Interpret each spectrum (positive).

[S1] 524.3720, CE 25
86.0969 5 C5H12N+
104.1075 78 C5H14NO+
184.0735 100 C5H15NO4P+
341.3024 2
506.3632 12 C26H53NO6P+ (loss of H2O)
524.3708 34 C26H55NO7P+ (precursor)
-> [M+H]+ of LPC 18:0, C26H54NO7P (rule-based lipid annotation). Observed at 2.7 min.

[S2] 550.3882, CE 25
88.8777 15
104.1074 100 C5H14NO+
184.0739 97 C5H15NO4P+
225.9543 13
270.1695 13
271.1863 14
324.7281 13
335.3772 14
374.3710 13
-> Lipid: LPC 20:1 (C28H56NO7P, [M+H]+). Observed at 2.7 min.

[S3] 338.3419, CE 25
81.0707 15 C6H9+
83.0862 30 C6H11+
88.1128 27 C5H14N+
95.0863 22 C7H11+
97.1016 34 C7H13+
111.1176 16 C8H15+
114.0920 16 C6H12NO+
121.1016 21 C9H13+
128.1065 13
135.1165 16 C10H15+
303.3041 33
321.3161 29 C22H41O+ (loss of NH3)
330.1118 15
338.3419 100 C22H44NO+ (precursor)
-> [M+H]+ of FA 22:1 amide, C22H43NO. Confidence 0.94. Observed at 2.7 min.

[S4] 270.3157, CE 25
83.0863 2 C6H11+
85.1017 11 C6H13+
132.8329 1
216.1826 1
252.2031 3
270.3154 100 C18H40N+ (precursor)
-> The ion is C18H40N+. Class: Organonitrogen compounds. Confidence 1.00. Observed at 2.8 min.

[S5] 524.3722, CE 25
77.8776 6
104.1074 74 C5H14NO+
157.0707 5
184.0735 100 C5H15NO4P+
506.3580 9
524.3705 23 C26H55NO7P+ (precursor)
-> Fragments are those of a lysophosphatidylcholine. Mass fits LPC 18:0, C26H54NO7P, as [M+H]+. Branching and the place of the chain on the backbone are not determined. Observed at 2.8 min.

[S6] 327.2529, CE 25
81.0704 55 C6H9+
89.0604 100
109.1017 53 C8H13+
121.1016 52 C9H13+
321.6855 49
327.2539 97 C19H35O4+ (precursor)
-> The ion is C19H35O4+. Confidence 0.96. Observed at 2.9 min.
Candidates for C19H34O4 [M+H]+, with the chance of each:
Avocadyne Acetate, C#CCCCCCCCCCCCC(O)CC(O)COC(C)=O (0.30)
1,2-dihydroxyheptadec-16-yn-4-yl acetate, C#CCCCCCCCCCCCC(CC(O)CO)OC(C)=O (0.12)
Avocadyne 2-acetate, C#CCCCCCCCCCCCC(O)CC(CO)OC(C)=O (0.11)
other (0.47)

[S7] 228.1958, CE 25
81.0706 37 C6H9+
83.0863 49 C6H11+
95.0861 100 C7H11+
97.1018 39 C7H13+
109.1016 68 C8H13+
111.0809 15 C7H11O+
119.0859 18 C9H11+
133.1014 26 C10H13+ (loss of C3H13NO2)
151.1484 17 C11H19+ (loss of C2H7NO2)
175.1482 98 C13H19+ (loss of 2 H2O + NH3)
193.1589 52 C13H21O+ (loss of H2O + NH3)
210.1858 15 C13H24NO+ (loss of H2O)
211.1691 17
228.1962 24 C13H26NO2+ (precursor)
-> The ion is C13H26NO2+. Class: Fatty Acyls. Confidence 1.00. Observed at 3.0 min.

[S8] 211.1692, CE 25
81.0707 58 C6H9+
83.0862 37 C6H11+
93.0703 29 C7H9+
95.0861 100 C7H11+
97.0655 24 C6H9O+
97.1018 32 C7H13+
109.1016 67 C8H13+
119.0858 39
133.1017 41 C10H13+ (loss of C3H10O2)
147.1170 38 C11H15+ (loss of C2H8O2)
151.1484 19 C11H19+ (loss of C2H4O2)
175.1485 86 C13H19+ (loss of 2 H2O)
193.1593 32 C13H21O+ (loss of H2O)
211.1698 32 C13H23O2+ (precursor)
-> The ion is C13H23O2+. Confidence 1.00. Observed at 3.0 min.

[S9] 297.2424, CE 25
81.0704 23 C6H9+
85.1018 16 C6H13+
90.9771 17
95.0860 43 C7H11+
145.1468 15
157.8334 19
261.2218 19 C18H29O+ (loss of 2 H2O)
279.2326 100 C18H31O2+ (loss of H2O)
-> The ion is C18H33O3+. Confidence 1.00. Observed at 3.0 min.

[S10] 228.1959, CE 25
81.0706 37 C6H9+
83.0862 51 C6H11+
95.0861 100 C7H11+
97.1017 36 C7H13+
109.1016 81 C8H13+
111.0810 20 C7H11O+
119.0859 20 C9H11+
133.1014 27 C10H13+ (loss of C3H13NO2)
147.1168 14 C11H15+ (loss of C2H11NO2)
175.1482 99 C13H19+ (loss of 2 H2O + NH3)
193.1589 46 C13H21O+ (loss of H2O + NH3)
210.1856 15 C13H24NO+ (loss of H2O)
211.1693 17 C13H23O2+ (loss of NH3)
228.1960 22 C13H26NO2+ (precursor)
-> The ion is C13H26NO2+. Class: Fatty Acyls. Confidence 1.00. Observed at 3.1 min.

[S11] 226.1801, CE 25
81.0705 33 C6H9+
83.0862 15 C6H11+
90.9775 22
93.0704 10 C7H9+
95.0859 19 C7H11+
97.1016 11 C7H13+
107.0859 23 C8H11+
163.1481 18 C12H19+ (loss of CH5NO2)
173.1322 26
180.1747 45 C12H22N+ (loss of CH2O2)
181.1581 11
209.1529 15
214.9416 9
226.1800 100 C13H24NO2+ (precursor)
-> The ion is C13H24NO2+. Confidence 0.99. Observed at 3.1 min.

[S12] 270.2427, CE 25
95.0867 44 C7H11+
109.1020 45 C8H13+
147.1173 41 C11H15+
173.1637 33
175.1484 100 C13H19+ (loss of C3H13NO2)
193.1587 43 C13H21O+ (loss of C3H11NO)
228.1962 60 C13H26NO2+ (loss of C3H6)
252.2041 88
270.2441 45 C16H32NO2+ (precursor)
-> The ion is C16H32NO2+. Confidence 0.98. Observed at 3.2 min.

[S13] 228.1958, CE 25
81.0707 37 C6H9+
83.0863 46 C6H11+
95.0861 94 C7H11+
97.1016 36 C7H13+
109.1016 72 C8H13+
111.0810 15 C7H11O+
119.0857 23 C9H11+
133.1013 23 C10H13+ (loss of C3H13NO2)
151.1481 17 C11H19+ (loss of C2H7NO2)
175.1483 100 C13H19+ (loss of 2 H2O + NH3)
193.1590 51 C13H21O+ (loss of H2O + NH3)
210.1853 19 C13H24NO+ (loss of H2O)
211.1693 15
228.1958 22 C13H26NO2+ (precursor)
-> The ion is C13H26NO2+. Class: Fatty Acyls. Confidence 1.00. Observed at 3.2 min.

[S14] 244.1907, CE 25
81.0705 42 C6H9+
83.0863 51 C6H11+
95.0859 25 C7H11+
97.1019 43 C7H13+
107.0857 18 C8H11+
111.0807 10 C7H11O+
121.1015 21 C9H13+
163.1481 100 C12H19+ (loss of CH7NO3)
181.1586 96 C12H21O+ (loss of CH5NO2)
186.9123 10
195.9635 9
214.2235 10
231.9548 11
244.1906 22 C13H26NO3+ (precursor)
-> The ion is C13H26NO3+. Confidence 1.00. Observed at 3.2 min.

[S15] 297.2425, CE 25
79.0553 35 C6H7+
79.0810 23
81.0705 35 C6H9+
90.9773 23
109.1019 41 C8H13+
150.1604 23
155.9271 24
169.1585 31 C11H21O+
225.7909 25
243.2090 36
251.2367 24
261.2218 40 C18H29O+ (loss of 2 H2O)
279.2325 100 C18H31O2+ (loss of H2O)
297.2402 33
-> The ion is C18H33O3+. Confidence 0.99. Observed at 3.3 min.

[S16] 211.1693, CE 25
80.9486 20
81.0706 36 C6H9+
83.0863 39 C6H11+
93.0702 18 C7H9+
95.0861 100 C7H11+
97.1015 21 C7H13+
109.1018 55 C8H13+
119.0858 21
133.1014 36 C10H13+ (loss of C3H10O2)
147.0802 19
149.1331 18 C11H17+ (loss of C2H6O2)
175.1477 80
193.1582 35
211.1691 24 C13H23O2+ (precursor)
-> The ion is C13H23O2+. Confidence 1.00. Observed at 3.3 min.

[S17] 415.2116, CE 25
119.0859 100 C9H11+
-> The ion is C24H31O6+. Confidence 0.92. Observed at 3.3 min.
Candidates, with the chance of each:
Schizandrin, COc1cc2c(c(OC)c1OC)-c1c(cc(OC)c(OC)c1OC)CC(C)(O)C(C)C2 as [M+H-H2O]+ (0.30)
Dimethyldibenzylidene sorbitol, Cc1ccc(C2OC3COC(c4ccc(C)c(C)c4)OC3C(C(O)CO)O2)cc1C as [M+H]+ (0.07)
CCc1ccc(C2OC3COC(c4ccc(CC)cc4)OC3C(C(O)CO)O2)cc1 as [M+H]+ (0.05)
other (0.58)

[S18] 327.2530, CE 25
89.0604 42
109.1018 46 C8H13+
127.1128 45 C8H15O+
169.8532 35
327.2534 100 C19H35O4+ (precursor)
-> The ion is C19H35O4+. Confidence 1.00. Observed at 3.3 min.

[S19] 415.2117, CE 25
119.0859 100 C9H11+
-> The ion is C24H31O6+. Confidence 0.93. Observed at 3.4 min.
Candidates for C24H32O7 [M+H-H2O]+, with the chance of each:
Schizandrin, COc1cc2c(c(OC)c1OC)-c1c(cc(OC)c(OC)c1OC)CC(C)(O)C(C)C2 (0.27)
other (0.73)

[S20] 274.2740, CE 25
106.0867 2 C4H12NO2+
132.8431 2
222.2231 2 C15H28N+ (loss of CH8O2)
256.2632 2
274.2740 100 C16H36NO2+ (precursor)
-> The ion is C16H36NO2+. Confidence 1.00. Observed at 3.5 min.
Candidates, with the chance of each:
Palmitic acid, CCCCCCCCCCCCCCCC(=O)O as [M+NH4]+ (0.30)
Lauryldiethanolamine, CCCCCCCCCCCCN(CCO)CCO as [M+H]+ (0.07)
other (0.63)

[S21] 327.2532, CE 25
81.0706 57 C6H9+
89.0604 68
106.9144 39
109.1015 44 C8H13+
127.1120 62 C8H15O+
133.0866 39
153.8679 43
327.2530 100 C19H35O4+ (precursor)
-> The ion is C19H35O4+. Confidence 1.00. Observed at 3.5 min.

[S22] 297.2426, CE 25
81.0705 17 C6H9+
83.0861 18 C6H11+
95.0862 43 C7H11+
97.1018 16 C7H13+
109.1015 20 C8H13+
119.0855 20 C9H11+
121.1011 24 C9H13+
133.1022 18 C10H13+
137.1331 20 C10H17+
171.2169 15
233.2252 17
251.2385 16 C17H31O+ (loss of CH2O2)
261.2212 31
279.2325 100 C18H31O2+ (loss of H2O)
-> The ion is C18H33O3+. Confidence 1.00. Observed at 3.5 min.

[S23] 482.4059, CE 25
89.0603 100
133.0866 85
164.9863 39
283.1758 44 C12H27O7+
300.1684 37
418.1629 41
443.1334 37
-> Ion C25H56NO7+, likely [M+NH4]+ of C25H52O7; structure open. Class: Organooxygen compounds. Confidence 0.93. Observed at 3.8 min.
Candidates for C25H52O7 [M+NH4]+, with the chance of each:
CCCCCCCCCCCCCOCCOCCOCCOCCOCCOCCO (0.30)
CCCCCCCCCCCC(C)OCCOCCOCCOCCOCCOCCO (in silico) (0.04)
CC(C)CCCCCCCCCCOCCOCCOCCOCCOCCOCCO (0.03)
other (0.63)

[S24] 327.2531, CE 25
81.0707 40 C6H9+
89.0604 71
95.0861 50 C7H11+
99.0808 39 C6H11O+
127.1120 68 C8H15O+
133.0866 59
277.0882 43
327.2538 100 C19H35O4+ (precursor)
-> The ion is C19H35O4+. Confidence 1.00. Observed at 3.9 min.

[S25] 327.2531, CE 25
81.0709 42 C6H9+
89.0605 78
95.8733 29
109.1017 52 C8H13+
127.1119 45 C8H15O+
133.0869 36
327.2526 100 C19H35O4+ (precursor)
-> The ion is C19H35O4+. Confidence 1.00. Observed at 4.0 min.

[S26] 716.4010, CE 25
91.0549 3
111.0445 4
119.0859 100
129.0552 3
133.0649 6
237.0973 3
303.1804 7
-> Not annotated. Observed at 4.2 min.

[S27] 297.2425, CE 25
80.9486 19
81.0702 12 C6H9+
90.9772 16
95.0861 43 C7H11+
109.1017 17 C8H13+
119.0856 15 C9H11+
121.1015 19 C9H13+
141.1270 16
149.1334 15 C11H17+
243.2104 19
251.2370 19
261.2218 23 C18H29O+ (loss of 2 H2O)
279.2327 100 C18H31O2+ (loss of H2O)
297.2421 26 C18H33O3+ (precursor)
-> The ion is C18H33O3+. Confidence 1.00. Observed at 4.2 min.

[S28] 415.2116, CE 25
119.0859 100 C9H11+
220.9331 3
-> The ion is C24H31O6+. Confidence 0.92. Observed at 4.4 min.
Candidates, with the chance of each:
Schizandrin, COc1cc2c(c(OC)c1OC)-c1c(cc(OC)c(OC)c1OC)CC(C)(O)C(C)C2 as [M+H-H2O]+ (0.30)
Dimethyldibenzylidene sorbitol, Cc1ccc(C2OC3COC(c4ccc(C)c(C)c4)OC3C(C(O)CO)O2)cc1C as [M+H]+ (0.06)
CCc1ccc(C2OC3COC(c4ccc(CC)cc4)OC3C(C(O)CO)O2)cc1 as [M+H]+ (0.04)
other (0.60)

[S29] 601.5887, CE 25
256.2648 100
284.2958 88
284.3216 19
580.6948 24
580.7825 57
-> Unknown. Observed at 4.6 min.

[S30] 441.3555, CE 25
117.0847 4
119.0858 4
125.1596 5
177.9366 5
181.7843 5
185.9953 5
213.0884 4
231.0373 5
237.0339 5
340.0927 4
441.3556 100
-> Unassigned. Observed at 4.6 min.

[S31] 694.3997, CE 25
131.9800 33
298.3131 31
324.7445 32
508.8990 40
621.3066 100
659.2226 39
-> No annotation. Observed at 4.7 min.

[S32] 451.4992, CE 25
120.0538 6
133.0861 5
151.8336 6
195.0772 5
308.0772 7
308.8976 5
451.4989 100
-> Unassigned. Observed at 5.1 min.

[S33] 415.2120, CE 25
80.1124 3
90.9775 2
119.0859 100 C9H11+
220.9352 3
-> The ion is C24H31O6+. Confidence 0.92. Observed at 5.2 min.
Candidates, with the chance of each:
Schizandrin, COc1cc2c(c(OC)c1OC)-c1c(cc(OC)c(OC)c1OC)CC(C)(O)C(C)C2 as [M+H-H2O]+ (0.30)
Dimethyldibenzylidene sorbitol, Cc1ccc(C2OC3COC(c4ccc(C)c(C)c4)OC3C(C(O)CO)O2)cc1C as [M+H]+ (0.10)
CCc1ccc(C2OC3COC(c4ccc(CC)cc4)OC3C(C(O)CO)O2)cc1 as [M+H]+ (0.04)
other (0.56)

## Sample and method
Organism or sample type: Homo sapiens
Instrument: Thermo Q Exactive Orbitrap
This injection: a blank or control run
Sample metadata: method: positive ion mode; medium: DMEM with 10% fetal bovine serum; material: renal cancer cells; extract: methanol-chloroform lipid extraction; strain: RCC4; genotype: control shRNA (shNC)
Title: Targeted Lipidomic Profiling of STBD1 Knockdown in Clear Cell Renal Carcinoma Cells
